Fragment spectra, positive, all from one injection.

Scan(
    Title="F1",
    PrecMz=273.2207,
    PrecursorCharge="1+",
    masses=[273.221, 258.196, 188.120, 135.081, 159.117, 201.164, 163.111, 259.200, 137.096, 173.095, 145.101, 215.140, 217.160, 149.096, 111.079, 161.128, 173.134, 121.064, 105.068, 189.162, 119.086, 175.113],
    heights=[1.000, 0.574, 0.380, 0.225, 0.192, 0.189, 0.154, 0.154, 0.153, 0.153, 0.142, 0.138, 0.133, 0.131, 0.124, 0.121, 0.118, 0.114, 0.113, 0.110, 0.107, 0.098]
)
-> The ion is C19H29O+. tR 7.0 min.
Peak assignments: 273.221 C19H29O+ precursor; 217.160 C15H21O+ loss of C4H8; 201.164 C15H21+ loss of C4H8O; 189.162 C14H21+ loss of C5H8O; 175.113 C12H15O+ loss of C7H14; 173.134 C13H17+; 173.095 C12H13O+; 163.111 C11H15O+; 159.117 C12H15+; 149.096 C10H13O+; 145.101 C11H13+; 137.096 C9H13O+; 135.081 C9H11O+; 121.064 C8H9O+; 119.086 C9H11+; 111.079 C7H11O+

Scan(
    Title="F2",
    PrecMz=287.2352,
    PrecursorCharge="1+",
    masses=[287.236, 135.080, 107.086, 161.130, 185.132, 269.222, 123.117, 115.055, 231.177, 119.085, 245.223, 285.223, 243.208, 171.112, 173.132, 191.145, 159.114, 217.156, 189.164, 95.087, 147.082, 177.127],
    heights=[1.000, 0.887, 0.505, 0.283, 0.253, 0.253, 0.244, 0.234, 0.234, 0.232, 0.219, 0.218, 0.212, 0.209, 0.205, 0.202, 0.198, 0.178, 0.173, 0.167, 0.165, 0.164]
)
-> The ion is C20H31O+. tR 3.1 min.
Peak assignments: 287.236 C20H31O+ precursor; 243.208 C18H27+ loss of C2H4O; 231.177 C16H23O+ loss of C4H8; 217.156 C15H21O+ loss of C5H10; 191.145 C13H19O+ loss of C7H12; 189.164 C14H21+ loss of C6H10O; 185.132 C14H17+; 177.127 C12H17O+; 173.132 C13H17+; 147.082 C10H11O+; 135.080 C9H11O+; 123.117 C9H15+; 119.085 C9H11+; 115.055 C9H7+; 107.086 C8H11+; 95.087 C7H11+

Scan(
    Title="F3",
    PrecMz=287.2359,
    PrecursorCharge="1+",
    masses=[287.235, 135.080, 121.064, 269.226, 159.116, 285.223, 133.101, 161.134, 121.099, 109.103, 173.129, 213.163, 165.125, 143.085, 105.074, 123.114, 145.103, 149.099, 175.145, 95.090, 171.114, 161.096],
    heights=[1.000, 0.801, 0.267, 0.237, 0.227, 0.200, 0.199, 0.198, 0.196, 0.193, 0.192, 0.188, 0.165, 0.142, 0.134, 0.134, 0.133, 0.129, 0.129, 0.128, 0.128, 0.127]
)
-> The ion is C20H31O+. tR 7.1 min.
Peak assignments: 287.235 C20H31O+ precursor; 269.226 C20H29+ loss of H2O; 213.163 C16H21+ loss of C4H10O; 161.134 C12H17+; 161.096 C11H13O+; 159.116 C12H15+; 145.103 C11H13+; 143.085 C11H11+; 135.080 C9H11O+; 133.101 C10H13+; 121.099 C9H13+; 121.064 C8H9O+; 109.103 C8H13+

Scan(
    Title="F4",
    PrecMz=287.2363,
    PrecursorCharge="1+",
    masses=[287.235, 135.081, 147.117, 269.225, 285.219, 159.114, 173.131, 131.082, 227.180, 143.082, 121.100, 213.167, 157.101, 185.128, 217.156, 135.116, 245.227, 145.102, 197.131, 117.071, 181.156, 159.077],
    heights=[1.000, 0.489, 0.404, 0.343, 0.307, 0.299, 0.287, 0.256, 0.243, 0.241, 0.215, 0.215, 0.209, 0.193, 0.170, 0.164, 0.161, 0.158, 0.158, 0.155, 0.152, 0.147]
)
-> The ion is C20H31O+. tR 3.2 min.
Peak assignments: 287.235 C20H31O+ precursor; 269.225 C20H29+ loss of H2O; 245.227 C18H29+ loss of C2H2O; 227.180 C17H23+ loss of C3H8O; 173.131 C13H17+; 157.101 C12H13+; 147.117 C11H15+; 145.102 C11H13+; 135.116 C10H15+; 135.081 C9H11O+; 121.100 C9H13+; 117.071 C9H9+

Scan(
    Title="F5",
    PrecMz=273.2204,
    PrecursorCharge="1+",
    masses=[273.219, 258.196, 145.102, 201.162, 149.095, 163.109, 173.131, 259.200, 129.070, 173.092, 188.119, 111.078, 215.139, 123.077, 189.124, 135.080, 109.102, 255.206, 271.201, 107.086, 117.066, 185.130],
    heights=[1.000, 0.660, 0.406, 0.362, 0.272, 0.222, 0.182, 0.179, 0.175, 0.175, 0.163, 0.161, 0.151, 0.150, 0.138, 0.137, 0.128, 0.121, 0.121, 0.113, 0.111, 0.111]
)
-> The ion is C19H29O+. tR 11.0 min.
Peak assignments: 273.219 C19H29O+ precursor; 201.162 C15H21+ loss of C4H8O; 173.131 C13H17+; 149.095 C10H13O+; 145.102 C11H13+; 135.080 C9H11O+; 129.070 C10H9+; 109.102 C8H13+; 107.086 C8H11+
Candidates for C19H28O [M+H]+, with the chance of each: 7% 5a-Androst-3-en-17-one, CC12CCC3C(CCC4C=CCCC43C)C1CCC2=O; 4% CC1=CCC2C3CCC4CC(=O)CC4(C)C3CCC12C; 4% CC12CCCC1C1CC=C3CCCCC3(C)C1C(=O)C2; 3% CC12CCC3C(CC=C4CCCCC43C)C1CCC2=O; 82% something else

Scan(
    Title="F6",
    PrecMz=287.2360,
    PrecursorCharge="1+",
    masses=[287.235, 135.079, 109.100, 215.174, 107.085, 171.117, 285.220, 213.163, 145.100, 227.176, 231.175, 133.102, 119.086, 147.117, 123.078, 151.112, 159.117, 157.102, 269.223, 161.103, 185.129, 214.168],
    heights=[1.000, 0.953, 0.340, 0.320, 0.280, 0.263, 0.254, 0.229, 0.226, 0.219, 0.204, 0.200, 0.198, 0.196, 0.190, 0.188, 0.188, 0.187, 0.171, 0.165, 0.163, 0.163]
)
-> The ion is C20H31O+. tR 15.1 min.
Peak assignments: 287.235 C20H31O+ precursor; 231.175 C16H23O+ loss of C4H8; 213.163 C16H21+ loss of C4H10O; 171.117 C13H15+; 159.117 C12H15+; 157.102 C12H13+; 151.112 C10H15O+; 147.117 C11H15+; 145.100 C11H13+; 135.079 C9H11O+; 133.102 C10H13+; 119.086 C9H11+; 109.100 C8H13+; 107.085 C8H11+
Candidates for C20H30O [M+H]+, with the chance of each: 7% CC(=O)C1=C2CC(C)=CC3C(C(C)C)CCC3(C)C2CC1; 4% CC(C)=CCCC(C)C1CCC(C)C23C(=O)C=C(C)C2C13; 89% something else

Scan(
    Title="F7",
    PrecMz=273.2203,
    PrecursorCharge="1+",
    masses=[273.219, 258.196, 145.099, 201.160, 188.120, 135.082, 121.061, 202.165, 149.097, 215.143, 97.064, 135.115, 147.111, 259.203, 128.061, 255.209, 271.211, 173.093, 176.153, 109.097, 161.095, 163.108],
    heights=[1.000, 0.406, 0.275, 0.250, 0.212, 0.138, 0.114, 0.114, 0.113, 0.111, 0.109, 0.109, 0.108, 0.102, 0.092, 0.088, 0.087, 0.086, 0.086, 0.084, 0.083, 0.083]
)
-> The ion is C19H29O+. tR 19.0 min.
Peak assignments: 273.219 C19H29O+ precursor; 259.203 C18H27O+ loss of CH2; 255.209 C19H27+ loss of H2O; 215.143 C15H19O+ loss of C4H10; 161.095 C11H13O+; 149.097 C10H13O+; 145.099 C11H13+; 135.115 C10H15+; 135.082 C9H11O+; 97.064 C6H9O+

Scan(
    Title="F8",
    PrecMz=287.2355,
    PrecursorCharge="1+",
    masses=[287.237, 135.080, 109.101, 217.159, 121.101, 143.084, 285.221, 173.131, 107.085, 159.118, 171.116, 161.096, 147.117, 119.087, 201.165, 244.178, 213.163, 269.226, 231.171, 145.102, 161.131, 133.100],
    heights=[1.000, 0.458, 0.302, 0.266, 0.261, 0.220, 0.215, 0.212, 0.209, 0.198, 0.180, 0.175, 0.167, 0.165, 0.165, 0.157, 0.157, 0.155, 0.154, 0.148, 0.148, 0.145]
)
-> The ion is C20H31O+. tR 19.1 min.
Peak assignments: 287.237 C20H31O+ precursor; 269.226 C20H29+ loss of H2O; 217.159 C15H21O+ loss of C5H10; 213.163 C16H21+ loss of C4H10O; 201.165 C15H21+ loss of C5H10O; 173.131 C13H17+; 171.116 C13H15+; 161.131 C12H17+; 161.096 C11H13O+; 159.118 C12H15+; 147.117 C11H15+; 145.102 C11H13+; 143.084 C11H11+; 135.080 C9H11O+; 133.100 C10H13+; 121.101 C9H13+; 119.087 C9H11+; 109.101 C8H13+; 107.085 C8H11+

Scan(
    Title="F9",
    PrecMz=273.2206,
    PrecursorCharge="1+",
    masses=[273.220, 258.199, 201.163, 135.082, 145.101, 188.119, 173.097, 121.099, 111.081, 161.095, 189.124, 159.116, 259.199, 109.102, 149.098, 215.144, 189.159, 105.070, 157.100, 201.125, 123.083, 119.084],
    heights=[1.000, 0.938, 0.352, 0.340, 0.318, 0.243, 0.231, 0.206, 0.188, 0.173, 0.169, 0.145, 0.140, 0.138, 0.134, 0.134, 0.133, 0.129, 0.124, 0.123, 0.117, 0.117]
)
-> The ion is C19H29O+. tR 11.0 min.
Peak assignments: 273.220 C19H29O+ precursor; 215.144 C15H19O+ loss of C4H10; 201.163 C15H21+ loss of C4H8O; 173.097 C12H13O+; 161.095 C11H13O+; 159.116 C12H15+; 157.100 C12H13+; 149.098 C10H13O+; 145.101 C11H13+; 135.082 C9H11O+; 119.084 C9H11+; 111.081 C7H11O+; 109.102 C8H13+; 105.070 C8H9+

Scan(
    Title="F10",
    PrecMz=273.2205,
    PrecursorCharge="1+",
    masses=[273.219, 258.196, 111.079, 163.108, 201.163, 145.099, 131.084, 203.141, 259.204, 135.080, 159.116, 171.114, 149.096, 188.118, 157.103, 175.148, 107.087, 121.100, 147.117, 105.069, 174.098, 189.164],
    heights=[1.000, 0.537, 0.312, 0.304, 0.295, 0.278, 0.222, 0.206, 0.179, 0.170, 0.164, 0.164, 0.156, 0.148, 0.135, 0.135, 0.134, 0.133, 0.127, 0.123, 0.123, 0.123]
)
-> The ion is C19H29O+. tR 15.0 min.
Peak assignments: 273.219 C19H29O+ precursor; 259.204 C18H27O+ loss of CH2; 203.141 C14H19O+ loss of C5H10; 201.163 C15H21+ loss of C4H8O; 189.164 C14H21+ loss of C5H8O; 175.148 C13H19+ loss of C6H10O; 159.116 C12H15+; 149.096 C10H13O+; 147.117 C11H15+; 135.080 C9H11O+; 131.084 C10H11+; 121.100 C9H13+; 111.079 C7H11O+; 107.087 C8H11+; 105.069 C8H9+

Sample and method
Instrument: maXis
Run type: blank
Project: Cave Bacteria Metabolic Profiling
